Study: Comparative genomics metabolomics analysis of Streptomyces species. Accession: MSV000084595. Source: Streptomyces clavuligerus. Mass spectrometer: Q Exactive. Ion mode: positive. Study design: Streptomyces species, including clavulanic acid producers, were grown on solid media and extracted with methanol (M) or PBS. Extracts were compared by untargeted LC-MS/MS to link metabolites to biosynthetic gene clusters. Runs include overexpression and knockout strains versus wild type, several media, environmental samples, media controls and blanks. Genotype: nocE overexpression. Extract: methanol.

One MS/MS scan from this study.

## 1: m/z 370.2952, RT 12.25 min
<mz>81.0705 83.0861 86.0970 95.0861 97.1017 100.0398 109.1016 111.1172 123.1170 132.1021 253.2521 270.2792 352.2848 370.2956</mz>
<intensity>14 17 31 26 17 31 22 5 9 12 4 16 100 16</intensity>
Composition C21H40NO4+; not identified further. Likely class: Fatty Acyls.
Peaks:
m/z 81.0705 C6H9+
m/z 83.0861 C6H11+
m/z 86.0970 C5H12N+
m/z 95.0861 C7H11+
m/z 97.1017 C7H13+
m/z 100.0398 C4H6NO2+
m/z 109.1016 C8H13+
m/z 111.1172 C8H15+
m/z 123.1170 C9H15+
m/z 132.1021 C6H14NO2+
m/z 270.2792 C17H36NO+
m/z 352.2848 C21H38NO3+ (H2O lost)
m/z 370.2956 C21H40NO4+ (precursor)
